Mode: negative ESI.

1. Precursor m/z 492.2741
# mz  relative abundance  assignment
492.274  999  C23H43NO8P- precursor
295.228  610  C18H31O3- loss of C5H12NO5P
195.139  278  C12H19O2-
277.217  248  C18H29O2-
78.959  237  O3P-
196.038  141  C5H11NO5P-
140.012  82  C2H7NO4P-
152.996  57  C3H6O5P-
61.988  28
171.007  26  C3H8O6P-
214.049  22
113.097  18
377.009  16
158.909  15
398.039  15
141.861  13
410.095  13
Assignment: The ion is C23H43NO8P-. Class: Glycerophospholipids. CE 27.5.

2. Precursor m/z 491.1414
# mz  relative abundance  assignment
251.056  999  C12H11O6-
281.067  586  C13H13O7-
209.046  561  C10H9O5-
491.140  389  C20H27O14- precursor
371.099  336  C16H19O10- loss of C4H8O4
239.057  214  C11H11O6-
167.035  192  C8H7O4-
311.079  133  C14H15O8- loss of C6H12O6
221.046  105  C11H9O5-
263.056  66  C13H11O6-
197.046  55  C9H9O5-
123.045  54  C7H7O2-
293.067  54  C14H13O7- loss of C6H14O7
59.014  50  C2H3O2-
401.108  43
179.034  40  C9H7O4-
137.061  22
71.014  21
165.055  21
235.061  21
96.960  20
353.089  20
Assignment: Likely formula C20H28O14 ([M-H]-, ion C20H27O14-). Class: Organooxygen compounds. CE 27.5.
Possible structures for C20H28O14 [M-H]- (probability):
CC(=O)c1c(O)c(C2OC(CO)C(O)C(O)C2O)c(O)c(C2OC(CO)C(O)C(O)C2O)c1O: 49%
not listed: 51%

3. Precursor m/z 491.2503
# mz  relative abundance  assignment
99.045  999  C5H7O2-
59.014  979  C2H3O2-
57.035  920  C3H5O-
125.024  359  C6H5O3-
101.024  236  C4H5O3-
491.255  62  C23H39O11- precursor
347.209  57  C17H31O7- loss of C6H8O4
389.220  24
89.024  21
71.014  20
305.197  20
Assignment: Level 4: C23H39O11-. CE 27.5.

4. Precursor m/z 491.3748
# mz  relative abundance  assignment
491.375  999  C30H51O5- precursor
73.029  919  C3H5O2-
473.365  455  C30H49O4- loss of H2O
57.035  224  C3H5O-
407.332  171  C29H43O- loss of CH8O4
71.014  139  C3H3O2-
455.353  111  C30H47O3- loss of 2 H2O
59.014  92  C2H3O2-
351.307  74
395.332  72  C28H43O- loss of C2H8O4
425.342  34
443.353  30
123.081  23
337.291  23
97.066  22
Assignment: Likely formula C30H52O5 ([M-H]-, ion C30H51O5-). CE 27.5.

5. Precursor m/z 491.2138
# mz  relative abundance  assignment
143.108  999  C8H15O2-
57.034  712  C3H5O-
99.045  652  C5H7O2-
125.024  587  C6H5O3-
59.014  539  C2H3O2-
491.213  402  C22H35O12- precursor
165.128  195  C11H17O-
101.024  160  C4H5O3-
113.024  148  C5H5O3-
267.072  132  C9H15O9-
157.123  130  C9H17O2-
73.029  120  C3H5O2-
71.014  84  C3H3O2-
85.030  79  C4H5O2-
249.061  77  C9H13O8-
99.009  46  C4H3O3-
89.024  28
75.009  23
81.035  23
95.014  21
Assignment: The ion is C22H35O12-. CE 27.5.

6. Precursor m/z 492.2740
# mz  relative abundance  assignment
78.959  999  O3P-
492.274  862  C23H43NO8P- precursor
171.006  470  C3H8O6P-
152.996  344  C3H6O5P-
96.970  84  H2O4P-
418.237  34
Assignment: Likely formula C23H44NO8P ([M-H]-, ion C23H43NO8P-). Class: Glycerophospholipids. CE 27.5.

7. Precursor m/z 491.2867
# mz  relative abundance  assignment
491.287  999  C24H43O10- precursor
287.223  674  C16H31O4-
449.276  570  C22H41O9- loss of C2H2O
59.014  194  C2H3O2-
431.265  122  C22H39O8- loss of C2H4O2
71.014  78  C3H3O2-
269.212  59  C16H29O3-
101.024  56  C4H5O3-
85.029  46  C4H5O2-
329.234  43  C18H33O5- loss of C6H10O5
113.024  34  C5H5O3-
87.009  32  C3H3O3-
89.024  26
299.223  15
329.067  15
73.029  14
125.024  14
301.240  14
Assignment: The ion is C24H43O10-. CE 27.5.

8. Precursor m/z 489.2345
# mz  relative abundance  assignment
59.014  999  C2H3O2-
429.213  225  C21H33O9- loss of C2H4O2
101.024  62  C4H5O3-
284.033  56
89.024  53  C3H5O3-
71.014  50  C3H3O2-
285.040  40
73.029  38
113.025  28
387.204  27
161.046  24
96.960  21
96.009  20
Assignment: The ion is C23H37O11-. CE 27.5.

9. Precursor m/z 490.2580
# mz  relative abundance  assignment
78.959  999  O3P-
490.258  905  C23H41NO8P- precursor
171.006  397  C3H8O6P-
152.996  262  C3H6O5P-
96.969  78  H2O4P-
61.988  65
Assignment: Likely formula C23H42NO8P ([M-H]-, ion C23H41NO8P-). Class: Glycerophospholipids. CE 27.5.

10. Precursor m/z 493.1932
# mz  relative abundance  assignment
57.035  999  C3H5O-
99.045  831  C5H7O2-
59.014  703  C2H3O2-
125.024  329  C6H5O3-
101.024  208  C4H5O3-
449.203  80  C20H33O11- loss of CO2
391.234  33
143.034  28
347.172  26
305.160  24
113.024  23
71.014  22
446.359  20
Assignment: Likely formula C21H34O13 ([M-H]-, ion C21H33O13-). CE 27.5.

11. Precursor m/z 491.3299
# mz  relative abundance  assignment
455.354  999  C30H47O3- loss of HCl
409.349  35
Assignment: The ion is C30H48ClO3-. CE 27.5.
Possible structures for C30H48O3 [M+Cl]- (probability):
Oleanolic acid, CC1(C)CCC2(C(=O)O)CCC3(C)C(=CCC4C5(C)CCC(O)C(C)(C)C5CCC43C)C2C1: 15%
Ursolic acid, CC1CCC2(C(=O)O)CCC3(C)C(=CCC4C5(C)CCC(O)C(C)(C)C5CCC43C)C2C1C: 11%
Betulinic Acid, C=C(C)C1CCC2(C(=O)O)CCC3(C)C(CCC4C5(C)CCC(O)C(C)(C)C5CCC43C)C12: 8%
not listed: 66%

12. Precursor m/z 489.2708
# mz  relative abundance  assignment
489.272  999  C24H41O10- precursor
59.014  354  C2H3O2-
89.024  133  C3H5O3-
71.014  122  C3H3O2-
291.196  120  C18H27O3- loss of C6H14O7
229.144  110  C12H21O4-
101.024  99  C4H5O3-
211.134  73  C12H19O3-
113.025  53  C5H5O3-
130.087  49
309.209  40  C18H29O4- loss of C6H12O6
85.030  39  C4H5O2-
61.988  36
155.108  31  C9H15O2-
171.103  31  C9H15O3-
99.009  28  C4H3O3-
327.218  18  C18H31O5- loss of C6H10O5
119.035  17  C4H7O4-
247.207  17  C17H27O-
111.082  12
131.090  12
183.140  12
209.119  12
57.034  10
73.029  10
165.129  10
221.118  8
Assignment: The ion is C24H41O10-. Class: Fatty Acyls. CE 27.5.

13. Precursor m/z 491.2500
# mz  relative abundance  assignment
99.045  999  C5H7O2-
57.035  898  C3H5O-
59.014  880  C2H3O2-
125.024  370  C6H5O3-
101.024  209  C4H5O3-
491.251  76  C23H39O11- precursor
161.046  23
Assignment: The ion is best explained as C23H39O11-. CE 27.5.

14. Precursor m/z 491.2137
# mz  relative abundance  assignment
491.214  999  C22H35O12- precursor
165.128  643  C11H17O-
59.014  503  C2H3O2-
57.035  334  C3H5O-
99.045  263  C5H7O2-
143.108  258  C8H15O2-
125.024  217  C6H5O3-
113.024  160  C5H5O3-
85.029  159  C4H5O2-
71.014  143  C3H3O2-
75.008  125  C2H3O3-
183.139  115  C11H19O2-
101.024  113  C4H5O3-
249.061  101
99.009  92  C4H3O3-
405.134  90
89.024  81  C3H5O3-
87.009  79  C3H3O3-
111.081  69  C7H11O-
209.118  60  C12H17O3-
415.197  55  C20H31O9- loss of C2H4O3
73.029  36  C3H5O2-
72.993  30  C2HO3-
157.123  29  C9H17O2-
83.014  21
227.128  21
100.049  20
117.019  20
143.035  19
129.019  17
366.913  16
97.030  14
65.056  13
Assignment: The ion is C22H35O12-. CE 27.5.

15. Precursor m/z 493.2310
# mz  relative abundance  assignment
493.230  999  C22H37O12- precursor
183.139  630  C11H19O2-
59.014  415  C2H3O2-
57.035  339  C3H5O-
99.045  312  C5H7O2-
101.024  175  C4H5O3-
89.024  144  C3H5O3-
197.155  134  C12H21O2-
165.128  131  C11H17O-
125.024  114  C6H5O3-
71.014  109  C3H3O2-
121.051  88  C4H9O4-
113.025  68  C5H5O3-
227.129  59  C12H19O4-
119.035  45  C4H7O4-
161.045  37  C6H9O5-
283.104  37  C10H19O9-
449.201  32
85.029  28  C4H5O2-
143.035  28  C6H7O4-
73.029  26  C3H5O2-
209.119  14
263.150  13
Assignment: Likely formula C22H38O12 ([M-H]-, ion C22H37O12-). CE 27.5.

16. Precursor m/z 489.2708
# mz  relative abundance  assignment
489.271  999  C24H41O10- precursor
209.118  746  C12H17O3-
291.197  550  C18H27O3- loss of C6H14O7
309.208  244  C18H29O4- loss of C6H12O6
59.014  208  C2H3O2-
247.207  113  C17H27O-
389.182  113  C18H29O9- loss of C6H12O
89.024  108  C3H5O3-
165.128  99  C11H17O-
71.014  93  C3H3O2-
327.217  88
185.118  70  C10H17O3-
101.024  59  C4H5O3-
113.024  49  C5H5O3-
197.118  47  C11H17O3-
193.160  38  C13H21O-
227.129  36  C12H19O4-
471.261  34  C24H39O9- loss of H2O
273.185  29
83.050  28
85.030  27
119.035  17
129.092  16
163.113  16
125.061  15
Assignment: Likely formula C24H42O10 ([M-H]-, ion C24H41O10-). Class: Fatty Acyls. CE 27.5.

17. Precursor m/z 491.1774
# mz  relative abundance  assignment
491.177  999  C21H31O13- precursor
59.014  297  C2H3O2-
113.024  161  C5H5O3-
249.062  138  C9H13O8-
75.009  120  C2H3O3-
85.030  111  C4H5O2-
267.072  77  C9H15O9-
99.009  68  C4H3O3-
71.014  67  C3H3O2-
137.097  64  C9H13O-
181.087  49  C10H13O3-
87.009  40  C3H3O3-
197.118  35  C11H17O3-
179.108  33  C11H15O2-
95.014  30  C5H3O2-
89.024  28  C3H5O3-
72.993  24  C2HO3-
115.004  22  C4H3O4-
231.050  14
117.019  13  C4H5O4-
57.035  12  C3H5O-
99.045  11
175.025  11
315.144  11
153.092  10
161.097  10
61.988  9
91.040  9
135.119  9
103.004  8
223.098  8
67.019  7
189.040  7
448.183  7
57.980  6
129.019  6
Assignment: The ion is C21H31O13-. CE 27.5.

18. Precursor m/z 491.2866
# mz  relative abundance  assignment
491.287  999  C24H43O10- precursor
229.144  455  C12H21O4-
329.233  188  C18H33O5- loss of C6H10O5
59.014  181  C2H3O2-
211.134  172  C12H19O3-
449.276  148  C22H41O9- loss of C2H2O
287.224  104  C16H31O4-
431.265  86  C22H39O8- loss of C2H4O2
199.134  84  C11H19O3-
71.014  74  C3H3O2-
99.045  61  C5H7O2-
101.024  59  C4H5O3-
171.103  57  C9H15O3-
57.035  54  C3H5O-
293.213  48  C18H29O3- loss of C6H14O7
311.223  42  C18H31O4- loss of C6H12O6
85.029  33  C4H5O2-
113.024  33  C5H5O3-
183.139  32  C11H19O2-
125.024  29  C6H5O3-
89.024  16
391.198  15
165.129  14
73.029  13
125.097  13
127.112  13
167.144  10
Assignment: The ion is C24H43O10-. Class: Fatty Acyls. CE 27.5.

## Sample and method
Study organism: Astragalus membranaceus
Mass spectrometer: Q Exactive
Title: Reference metabolome of Astragalus membranaceus, several tissues, redundant spectra removed
